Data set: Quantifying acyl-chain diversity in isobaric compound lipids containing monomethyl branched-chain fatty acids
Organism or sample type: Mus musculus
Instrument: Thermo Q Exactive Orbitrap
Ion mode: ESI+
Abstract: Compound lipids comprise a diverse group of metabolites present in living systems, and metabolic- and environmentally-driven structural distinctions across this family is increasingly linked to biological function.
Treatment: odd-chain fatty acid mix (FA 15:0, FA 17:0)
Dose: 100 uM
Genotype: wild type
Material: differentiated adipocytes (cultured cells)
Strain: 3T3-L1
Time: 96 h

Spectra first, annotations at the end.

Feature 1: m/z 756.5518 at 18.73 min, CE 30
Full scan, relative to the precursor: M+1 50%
	(184.0728,1.000) C5H15NO4P+
	(86.0962,0.070) C5H12N+
	(124.9994,0.023)
Feature 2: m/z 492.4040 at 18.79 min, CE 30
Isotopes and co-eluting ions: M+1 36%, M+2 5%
	(102.1275,1.000)
	(85.1010,0.087) C6H13+
	(92.0116,0.025)
Feature 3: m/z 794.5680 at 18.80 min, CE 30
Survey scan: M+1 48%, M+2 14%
	(184.0727,1.000) C5H15NO4P+
	(86.0962,0.069) C5H12N+
	(124.9994,0.030)
Feature 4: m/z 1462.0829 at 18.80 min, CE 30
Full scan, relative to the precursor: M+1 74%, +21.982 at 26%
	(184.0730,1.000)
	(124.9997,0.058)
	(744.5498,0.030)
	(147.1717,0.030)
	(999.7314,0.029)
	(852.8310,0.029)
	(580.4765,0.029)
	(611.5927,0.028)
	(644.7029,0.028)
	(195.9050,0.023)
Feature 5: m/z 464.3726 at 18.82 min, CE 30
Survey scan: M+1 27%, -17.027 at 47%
	(74.0963,1.000) C4H12N+
	(149.0228,0.041) C8H5O3+
	(57.0700,0.039)
	(92.0098,0.020)
Feature 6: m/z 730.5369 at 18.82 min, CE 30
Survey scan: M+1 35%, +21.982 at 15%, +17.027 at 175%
	(184.0733,1.000) C5H15NO4P+
	(86.0963,0.076) C5H12N+
	(92.0085,0.052)
	(60.0808,0.024)
	(380.7359,0.021)
	(120.9654,0.021)
	(124.9995,0.020)
Feature 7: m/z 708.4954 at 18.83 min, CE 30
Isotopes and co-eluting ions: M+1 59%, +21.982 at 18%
	(359.2568,1.000) C23H35O3+
	(93.0694,0.793) C7H9+
	(67.0539,0.652) C5H7+
	(95.0852,0.578) C7H11+
	(350.2459,0.573) C24H32NO+
	(184.0727,0.562) C5H15NO4P+
	(91.0540,0.555) C7H7+
	(79.0539,0.465) C6H7+
	(131.0849,0.438) C10H11+
	(252.2686,0.414) C17H34N+
Feature 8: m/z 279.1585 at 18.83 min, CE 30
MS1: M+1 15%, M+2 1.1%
	(149.0229,1.000) C8H5O3+
	(57.0699,0.060) C4H9+
	(71.0853,0.057) C5H11+
	(167.0334,0.045) C8H7O4+
Feature 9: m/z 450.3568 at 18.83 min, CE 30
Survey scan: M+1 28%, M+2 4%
	(60.0809,1.000) C3H10N+
	(149.0231,0.088) C8H5O3+
Feature 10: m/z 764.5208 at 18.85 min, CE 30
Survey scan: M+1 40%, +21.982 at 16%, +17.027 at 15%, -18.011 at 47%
	(184.0734,1.000) C5H15NO4P+
	(623.5031,0.231) C41H67O4+
	(339.2883,0.194) C21H39O3+
	(102.1275,0.158) C6H16N+
	(81.0697,0.149) C6H9+
	(95.0858,0.130) C7H11+
	(79.0539,0.104) C6H7+
	(93.0697,0.095) C7H9+
	(67.0541,0.093) C5H7+
	(121.1009,0.082) C9H13+
Feature 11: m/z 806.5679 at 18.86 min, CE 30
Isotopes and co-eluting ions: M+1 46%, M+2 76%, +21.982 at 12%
	(184.0734,1.000) C5H15NO4P+
	(86.0960,0.084) C5H12N+
	(124.9999,0.036)
	(92.0112,0.024)
	(476.5593,0.022)
	(60.0808,0.021)
Feature 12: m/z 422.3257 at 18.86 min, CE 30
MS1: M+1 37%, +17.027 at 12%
	(149.0231,1.000) C8H5O3+
	(167.0343,0.191) C8H7O4+
	(71.0855,0.153) C5H11+
	(57.0702,0.097) C4H9+
	(92.0115,0.056)
	(181.9221,0.044)
	(271.1895,0.042) C15H27O4+
Feature 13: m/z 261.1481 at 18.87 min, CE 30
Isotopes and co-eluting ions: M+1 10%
	(149.0228,1.000) C8H5O3+
	(57.0701,0.153) C4H9+
	(71.0853,0.146) C5H11+
	(121.0282,0.035)
	(92.0119,0.021)
	(65.0386,0.021)
Feature 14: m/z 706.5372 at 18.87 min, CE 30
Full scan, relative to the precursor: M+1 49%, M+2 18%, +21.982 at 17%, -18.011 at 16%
	(184.0733,1.000) C5H15NO4P+
	(86.0961,0.062) C5H12N+
	(92.0094,0.046)
Feature 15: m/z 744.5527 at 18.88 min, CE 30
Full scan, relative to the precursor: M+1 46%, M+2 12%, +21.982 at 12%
	(184.0728,1.000) C5H15NO4P+
	(86.0962,0.066) C5H12N+
	(124.9995,0.029)
Feature 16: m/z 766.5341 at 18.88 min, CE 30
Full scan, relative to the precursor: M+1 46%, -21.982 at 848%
	(146.9813,1.000) C2H5NaO4P+
	(583.4684,0.438)
	(184.0734,0.373)
	(86.0961,0.330) C5H12N+
	(561.4875,0.183) C36H65O4+
	(707.4597,0.091) C38H69NaO8P+ (C3H9N lost)
	(95.0853,0.088) C7H11+
	(81.0696,0.062) C6H9+
	(92.0107,0.054) C3H3NNaO+
	(83.0854,0.052) C6H11+
Feature 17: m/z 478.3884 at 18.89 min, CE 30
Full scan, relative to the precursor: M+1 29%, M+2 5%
	(88.1120,1.000) C5H14N+
	(71.0852,0.033)
Feature 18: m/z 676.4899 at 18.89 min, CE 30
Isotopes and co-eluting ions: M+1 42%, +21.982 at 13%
	(535.4700,1.000) C34H63O4+
	(95.0853,0.202) C7H11+
	(81.0695,0.141) C6H9+
	(57.0697,0.130) C4H9+
	(83.0854,0.112) C6H11+
	(69.0698,0.111) C5H9+
	(71.0853,0.099) C5H11+
	(109.1008,0.092) C8H13+
	(97.1011,0.080) C7H13+
	(121.1010,0.065) C9H13+
Feature 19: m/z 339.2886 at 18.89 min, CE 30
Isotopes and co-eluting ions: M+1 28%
	(339.2890,1.000) precursor
	(95.0853,0.405) C7H11+
	(69.0698,0.387) C5H9+
	(83.0854,0.358) C6H11+
	(97.1010,0.352) C7H13+
	(57.0335,0.235) C3H5O+
	(57.0700,0.231) C4H9+
	(81.0697,0.222) C6H9+
	(92.0119,0.220)
	(55.0544,0.167) C4H7+
Feature 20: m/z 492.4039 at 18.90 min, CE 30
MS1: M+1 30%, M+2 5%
	(102.1275,1.000)
	(85.1009,0.087) C6H13+

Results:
1 (756.5518): Lipid: PC 34:3 (C42H78NO8P, [M+H]+). Sum composition; the individual chains are not resolved.
2 (492.4040): Best ion formula, uncertain: C30H54NO4+.
3 (794.5680): The ion is C45H81NO8P+. Confidence 1.00.
4 (1462.0829): No confident match or formula.
5 (464.3726): Best ion formula, uncertain: C28H50NO4+. Confidence 0.78.
6 (730.5369): Lipid: PC 32:2 (C40H76NO8P, [M+H]+).
7 (708.4954): [M+H]+ of PC O-32:6, C40H70NO7P (rule-based lipid annotation).
8 (279.1585): The ion is C16H23O4+. Likely class: Benzene and substituted derivatives.
9 (450.3568): The ion is C27H48NO4+.
10 (764.5208): The ion is C43H75NO8P+.
11 (806.5679): phosphatidylcholine; PC 38:6; C46H80NO8P; [M+H]+. Only the total of carbons and double bonds is known.
12 (422.3257): C25H44NO4+; most likely C25H40O4 as [M+NH4]+. No structure assigned. Likely class: Benzene and substituted derivatives. Confidence 0.94.
13 (261.1481): The ion is C16H21O3+. Confidence 1.00.
14 (706.5372): Fragments are those of a phosphatidylcholine. Mass fits PC 30:0, C38H76NO8P, as [M+H]+.
15 (744.5527): C41H79NO8P+; most likely C41H78NO8P as [M+H]+. No structure assigned.
16 (766.5341): C41H78NNaO8P+; most likely C41H78NO8P as [M+Na]+. No structure assigned. Confidence 0.98.
17 (478.3884): The ion is C29H52NO4+. Confidence 0.91.
18 (676.4899): The ion is C36H71NO8P+.
19 (339.2886): The ion is C21H39O3+. Likely class: Glycerolipids. Confidence 0.99.
20 (492.4039): Best ion formula, uncertain: C30H54NO4+.
